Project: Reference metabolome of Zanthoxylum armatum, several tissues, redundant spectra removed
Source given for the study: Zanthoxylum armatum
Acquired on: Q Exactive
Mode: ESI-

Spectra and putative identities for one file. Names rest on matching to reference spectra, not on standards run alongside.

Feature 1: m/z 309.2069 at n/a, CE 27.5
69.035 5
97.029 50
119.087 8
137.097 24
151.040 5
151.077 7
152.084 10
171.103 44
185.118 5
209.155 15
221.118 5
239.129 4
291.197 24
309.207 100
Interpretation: Fragment formulas: 291.197 C18H27O3-, 209.155 C13H21O2-, 171.103 C9H15O3-, 137.097 C9H13O-, 119.087 C9H11-, 97.029 C5H5O2-. Composition C18H29O4-; not identified further. Estimated probability 1.00.

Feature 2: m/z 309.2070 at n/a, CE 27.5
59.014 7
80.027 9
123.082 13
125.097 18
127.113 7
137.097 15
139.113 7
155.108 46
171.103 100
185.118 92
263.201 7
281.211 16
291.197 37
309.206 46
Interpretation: Peaks explained: 185.118 C10H17O3-, 171.103 C9H15O3-, 155.108 C9H15O2-. Composition C18H29O4-; not identified further. Estimated probability 1.00.

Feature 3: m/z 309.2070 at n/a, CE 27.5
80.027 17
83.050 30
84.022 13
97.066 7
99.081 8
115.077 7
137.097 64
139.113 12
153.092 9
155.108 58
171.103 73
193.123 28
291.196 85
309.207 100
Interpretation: Fragment formulas: 291.196 C18H27O3-, 171.103 C9H15O3-, 155.108 C9H15O2-, 137.097 C9H13O-. Composition C18H29O4-; not identified further. Estimated probability 1.00.

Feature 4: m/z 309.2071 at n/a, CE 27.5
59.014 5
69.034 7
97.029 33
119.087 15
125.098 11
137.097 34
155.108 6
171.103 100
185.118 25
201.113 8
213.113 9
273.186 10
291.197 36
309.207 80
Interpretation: Composition C18H29O4-; not identified further. Class: Fatty Acyls. Estimated probability 1.00.

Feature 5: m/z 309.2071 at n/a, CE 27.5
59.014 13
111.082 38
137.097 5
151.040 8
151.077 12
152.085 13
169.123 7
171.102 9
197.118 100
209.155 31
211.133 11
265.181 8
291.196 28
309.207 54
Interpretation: Main product ions: 291.196 C18H27O3-, 209.155 C13H21O2-, 197.118 C11H17O3-, 151.077 C9H11O2-, 111.082 C7H11O-, 59.014 C2H3O2-. Composition C18H29O4-; not identified further. Estimated probability 1.00.

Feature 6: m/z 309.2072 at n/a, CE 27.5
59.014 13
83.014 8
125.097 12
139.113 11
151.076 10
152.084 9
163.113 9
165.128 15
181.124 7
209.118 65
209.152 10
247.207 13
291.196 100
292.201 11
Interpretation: Assigned ions: 291.196 C18H27O3-, 209.118 C12H17O3-, 165.128 C11H17O-. Composition C18H29O4-; not identified further. Class: Fatty Acyls. Estimated probability 1.00.

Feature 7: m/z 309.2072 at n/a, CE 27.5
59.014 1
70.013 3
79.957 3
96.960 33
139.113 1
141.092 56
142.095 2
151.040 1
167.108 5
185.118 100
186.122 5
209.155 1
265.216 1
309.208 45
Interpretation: Fragment formulas: 185.118 C10H17O3-, 167.108 C10H15O2-, 141.092 C8H13O2-. Composition C18H29O4-; not identified further. Estimated probability 0.99.

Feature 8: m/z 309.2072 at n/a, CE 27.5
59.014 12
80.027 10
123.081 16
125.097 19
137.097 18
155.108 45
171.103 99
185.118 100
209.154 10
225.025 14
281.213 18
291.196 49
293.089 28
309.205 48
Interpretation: Assigned ions: 185.118 C10H17O3-, 171.103 C9H15O3-. Composition C18H29O4-; not identified further. Estimated probability 1.00.

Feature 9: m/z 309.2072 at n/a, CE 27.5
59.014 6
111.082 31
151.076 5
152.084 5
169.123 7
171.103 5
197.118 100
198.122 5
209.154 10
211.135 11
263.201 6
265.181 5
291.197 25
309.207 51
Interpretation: Assigned ions: 291.197 C18H27O3-, 211.135 C12H19O3-, 197.118 C11H17O3-, 111.082 C7H11O-. Composition C18H29O4-; not identified further. Estimated probability 1.00.

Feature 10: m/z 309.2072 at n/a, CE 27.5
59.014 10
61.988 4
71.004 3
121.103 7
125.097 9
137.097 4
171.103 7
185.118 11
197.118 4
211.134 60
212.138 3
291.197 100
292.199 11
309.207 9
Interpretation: Fragment formulas: 291.197 C18H27O3-, 211.134 C12H19O3-, 185.118 C10H17O3-. Composition C18H29O4-; not identified further. Class: Fatty Acyls. Estimated probability 1.00.

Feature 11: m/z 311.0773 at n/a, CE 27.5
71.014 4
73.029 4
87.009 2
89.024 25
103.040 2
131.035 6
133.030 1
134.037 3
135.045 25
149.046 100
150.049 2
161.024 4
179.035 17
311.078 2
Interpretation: Main product ions: 149.046 C5H9O5-, 135.045 C8H7O2-, 89.024 C3H5O3-. Level 2: 4-[(E)-3-(3,4-dihydroxyphenyl)prop-2-enoyl]oxy-2,3-dihydroxy-2-methylbutanoic acid | C14H16O8 | [M-H]- | CC(O)(C(=O)O)C(O)COC(=O)C=Cc1ccc(O)c(O)c1 The isomer 2-[(E)-3-(3,4-dihydroxyphenyl)prop-2-enoyl]oxy-3,4-dihydroxy-2-methylbutanoic acid (CC(OC(=O)C=Cc1ccc(O)c(O)c1)(C(=O)O)C(O)CO) fits about as well. (Phenylpropanoids and polyketides > Cinnamic acids and derivatives)

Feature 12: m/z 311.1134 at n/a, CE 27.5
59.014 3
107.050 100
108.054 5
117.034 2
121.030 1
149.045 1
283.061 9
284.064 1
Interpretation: Ion C15H19O7-, likely [M-H]- of C15H20O7; structure open. Estimated probability 0.88.

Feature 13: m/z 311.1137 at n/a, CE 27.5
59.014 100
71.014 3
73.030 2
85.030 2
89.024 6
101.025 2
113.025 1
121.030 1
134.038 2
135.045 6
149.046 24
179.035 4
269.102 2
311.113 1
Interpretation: Main product ions: 149.046 C5H9O5-, 135.045 C8H7O2-, 89.024 C3H5O3-, 59.014 C2H3O2-. Ion C15H19O7-, likely [M-H]- of C15H20O7; structure open. Estimated probability 0.96.
Ranked candidates for C15H20O7 [M-H]-: CC(=O)OCC1OC(OCc2ccccc2)C(O)C(O)C1O: 19%; something else: 81%

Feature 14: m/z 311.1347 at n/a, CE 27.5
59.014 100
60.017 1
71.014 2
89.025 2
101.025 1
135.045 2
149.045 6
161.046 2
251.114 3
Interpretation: Peaks explained: 149.045 C5H9O5-, 59.014 C2H3O2-. Composition C12H23O9-; not identified further. Estimated probability 1.00.

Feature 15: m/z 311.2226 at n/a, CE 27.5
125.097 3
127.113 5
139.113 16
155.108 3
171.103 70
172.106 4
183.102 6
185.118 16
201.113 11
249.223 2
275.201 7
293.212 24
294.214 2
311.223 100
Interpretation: Composition C18H31O4-; not identified further. Estimated probability 1.00.

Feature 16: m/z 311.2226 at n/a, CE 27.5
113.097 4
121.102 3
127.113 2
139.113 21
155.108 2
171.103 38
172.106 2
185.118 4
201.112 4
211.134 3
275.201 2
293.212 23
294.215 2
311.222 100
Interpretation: Composition C18H31O4-; not identified further. Class: Fatty Acyls. Estimated probability 1.00.

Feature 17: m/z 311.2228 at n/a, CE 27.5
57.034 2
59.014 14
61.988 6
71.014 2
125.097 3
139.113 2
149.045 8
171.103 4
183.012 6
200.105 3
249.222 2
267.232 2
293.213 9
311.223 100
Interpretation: Fragment formulas: 293.213 C18H29O3-, 171.103 C9H15O3-, 125.097 C8H13O-, 59.014 C2H3O2-. Composition C18H31O4-; not identified further. Estimated probability 0.99.

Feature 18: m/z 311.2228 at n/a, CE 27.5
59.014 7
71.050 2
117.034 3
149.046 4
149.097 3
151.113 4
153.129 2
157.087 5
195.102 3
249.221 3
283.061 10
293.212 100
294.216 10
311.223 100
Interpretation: Fragment formulas: 293.212 C18H29O3-, 59.014 C2H3O2-. Composition C18H31O4-; not identified further. Class: Fatty Acyls. Estimated probability 1.00.

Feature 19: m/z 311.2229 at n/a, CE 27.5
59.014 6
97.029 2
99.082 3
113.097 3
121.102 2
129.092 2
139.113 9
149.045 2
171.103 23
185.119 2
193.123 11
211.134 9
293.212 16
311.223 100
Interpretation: Fragment formulas: 293.212 C18H29O3-, 211.134 C12H19O3-, 193.123 C12H17O2-, 171.103 C9H15O3-, 139.113 C9H15O-, 59.014 C2H3O2-. Composition C18H31O4-; not identified further. Class: Fatty Acyls. Estimated probability 1.00.

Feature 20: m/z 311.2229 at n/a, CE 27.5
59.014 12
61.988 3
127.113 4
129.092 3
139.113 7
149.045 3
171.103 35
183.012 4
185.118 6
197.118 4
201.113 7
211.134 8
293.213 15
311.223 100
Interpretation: Fragment formulas: 293.213 C18H29O3-, 211.134 C12H19O3-, 171.103 C9H15O3-, 59.014 C2H3O2-. Composition C18H31O4-; not identified further. Estimated probability 1.00.

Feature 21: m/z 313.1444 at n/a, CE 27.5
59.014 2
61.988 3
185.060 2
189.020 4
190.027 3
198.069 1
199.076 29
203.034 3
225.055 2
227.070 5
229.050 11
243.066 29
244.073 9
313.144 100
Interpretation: Assigned ions: 243.066 C14H11O4-, 199.076 C13H11O2-. Composition C19H21O4-; not identified further. Class: Prenol lipids. Estimated probability 1.00.

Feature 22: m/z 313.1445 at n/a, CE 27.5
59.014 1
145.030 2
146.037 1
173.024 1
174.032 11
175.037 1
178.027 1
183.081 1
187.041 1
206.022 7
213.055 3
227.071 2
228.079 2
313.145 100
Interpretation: Assigned ions: 227.071 C14H11O3-, 213.055 C13H9O3-, 183.081 C13H11O-, 145.030 C9H5O2-. Ion C19H21O4-, likely [M-H]- of C19H22O4; structure open. Class: Coumarins and derivatives. Estimated probability 0.99.

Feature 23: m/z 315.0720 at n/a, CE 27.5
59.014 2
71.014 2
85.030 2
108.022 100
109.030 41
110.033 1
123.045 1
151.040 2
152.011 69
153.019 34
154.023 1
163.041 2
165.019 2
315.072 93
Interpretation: Main product ions: 153.019 C7H5O4-, 109.030 C6H5O2-. Ion C13H15O9-, likely [M-H]- of C13H16O9; structure open. Class: Organooxygen compounds. Estimated probability 1.00.
Ranked candidates for C13H16O9 [M-H]-: gentisic acid 5-O-beta-glucoside, O=C(O)c1cc(OC2OC(CO)C(O)C(O)C2O)ccc1O: 15%; Protocatechuic acid 4-O-beta-glucoside, O=C(O)c1ccc(OC2OC(CO)C(O)C(O)C2O)c(O)c1: 4%; 2,3-dihydroxybenzoic acid 3-O-glucoside, O=C(O)c1cccc(OC2OC(CO)C(O)C(O)C2O)c1O: 3%; 2,5-dihydroxybenzoic acid 2-O-glucoside, O=C(O)c1cc(O)ccc1OC1OC(CO)C(O)C(O)C1O: 3%; something else: 75%

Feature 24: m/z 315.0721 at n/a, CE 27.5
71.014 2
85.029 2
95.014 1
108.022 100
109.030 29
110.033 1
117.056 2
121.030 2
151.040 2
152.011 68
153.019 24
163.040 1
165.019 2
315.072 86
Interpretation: Fragment formulas: 153.019 C7H5O4-, 109.030 C6H5O2-. Ion C13H15O9-, likely [M-H]- of C13H16O9; structure open. Class: Organooxygen compounds. Estimated probability 1.00.
Ranked candidates for C13H16O9 [M-H]-: gentisic acid 5-O-beta-glucoside, O=C(O)c1cc(OC2OC(CO)C(O)C(O)C2O)ccc1O: 15%; Protocatechuic acid 4-O-beta-glucoside, O=C(O)c1ccc(OC2OC(CO)C(O)C(O)C2O)c(O)c1: 4%; 2,3-dihydroxybenzoic acid 3-O-glucoside, O=C(O)c1cccc(OC2OC(CO)C(O)C(O)C2O)c1O: 3%; 2,5-dihydroxybenzoic acid 2-O-glucoside, O=C(O)c1cc(O)ccc1OC1OC(CO)C(O)C(O)C1O: 3%; something else: 75%

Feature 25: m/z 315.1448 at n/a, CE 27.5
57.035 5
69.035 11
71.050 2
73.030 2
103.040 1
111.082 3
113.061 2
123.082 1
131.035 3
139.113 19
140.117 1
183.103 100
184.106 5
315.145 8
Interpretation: Fragments: 183.103 C10H15O3-, 139.113 C9H15O-, 69.035 C4H5O-. Ion C15H23O7-, likely [M-H]- of C15H24O7; structure open. Estimated probability 0.79.

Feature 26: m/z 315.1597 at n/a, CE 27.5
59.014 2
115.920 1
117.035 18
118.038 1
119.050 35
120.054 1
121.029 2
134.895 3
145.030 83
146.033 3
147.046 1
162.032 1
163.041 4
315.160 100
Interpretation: Fragment formulas: 163.041 C9H7O3-, 145.030 C9H5O2-, 119.050 C8H7O-, 117.035 C8H5O-. Ion C19H23O4-, likely [M-H]- of C19H24O4; structure open. Estimated probability 0.96.
Ranked candidates for C19H24O4 [M-H]-: C=CC(C)(O)CCC=C(C)COC(=O)C=Cc1ccc(O)cc1: 7%; CC1=CCC(C(C)(O)COC(=O)C=Cc2ccc(O)cc2)CC1: 6%; C=CC1(C)CCC(OC(=O)C=Cc2ccc(O)cc2)C(C)(C)O1: 4%; something else: 83%

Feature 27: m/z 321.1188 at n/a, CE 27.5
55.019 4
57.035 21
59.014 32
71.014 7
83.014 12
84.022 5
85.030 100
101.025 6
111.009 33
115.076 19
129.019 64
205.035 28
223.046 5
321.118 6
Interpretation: Main product ions: 129.019 C5H5O4-, 111.009 C5H3O3-, 85.030 C4H5O2-. Ion C13H21O9-, likely [M-H]- of C13H22O9; structure open. Estimated probability 0.98.

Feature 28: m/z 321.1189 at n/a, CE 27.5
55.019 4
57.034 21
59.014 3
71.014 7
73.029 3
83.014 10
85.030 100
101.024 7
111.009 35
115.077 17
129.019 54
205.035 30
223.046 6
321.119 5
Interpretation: Assigned ions: 205.035 C7H9O7-, 129.019 C5H5O4-, 111.009 C5H3O3-, 85.030 C4H5O2-. Composition C13H21O9-; not identified further. Estimated probability 1.00.

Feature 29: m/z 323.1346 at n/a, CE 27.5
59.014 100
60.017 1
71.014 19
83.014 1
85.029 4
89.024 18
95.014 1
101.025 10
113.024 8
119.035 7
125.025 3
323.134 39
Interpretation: Main product ions: 89.024 C3H5O3-, 71.014 C3H3O2-, 59.014 C2H3O2-. Ion C13H23O9-, likely [M-H]- of C13H24O9; structure open. Estimated probability 0.97.

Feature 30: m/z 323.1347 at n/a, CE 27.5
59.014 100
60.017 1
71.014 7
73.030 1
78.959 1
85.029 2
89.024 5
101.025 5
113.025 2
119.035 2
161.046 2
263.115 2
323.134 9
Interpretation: Main product ions: 89.024 C3H5O3-, 71.014 C3H3O2-, 59.014 C2H3O2-. Ion C13H23O9-, likely [M-H]- of C13H24O9; structure open. Estimated probability 0.94.

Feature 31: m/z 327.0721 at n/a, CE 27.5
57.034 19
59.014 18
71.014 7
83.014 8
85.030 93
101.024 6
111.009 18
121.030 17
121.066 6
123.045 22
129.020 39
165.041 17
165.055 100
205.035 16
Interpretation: Peaks explained: 165.055 C9H9O3-, 85.030 C4H5O2-. Ion C14H15O9-, likely [M-H]- of C14H16O9; structure open. Estimated probability 0.94.

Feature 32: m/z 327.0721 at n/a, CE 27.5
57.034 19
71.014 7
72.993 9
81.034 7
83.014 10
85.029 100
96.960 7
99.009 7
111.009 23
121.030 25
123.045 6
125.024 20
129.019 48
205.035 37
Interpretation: Main product ions: 205.035 C7H9O7-, 129.019 C5H5O4-, 125.024 C6H5O3-, 121.030 C7H5O2-, 111.009 C5H3O3-, 85.029 C4H5O2-. Composition C14H15O9-; not identified further. Estimated probability 0.99.

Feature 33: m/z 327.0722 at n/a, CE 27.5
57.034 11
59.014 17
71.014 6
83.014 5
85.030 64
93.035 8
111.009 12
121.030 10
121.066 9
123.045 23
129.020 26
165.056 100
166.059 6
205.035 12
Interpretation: Assigned ions: 165.056 C9H9O3-, 129.020 C5H5O4-, 85.030 C4H5O2-. Ion C14H15O9-, likely [M-H]- of C14H16O9; structure open. Estimated probability 0.94.
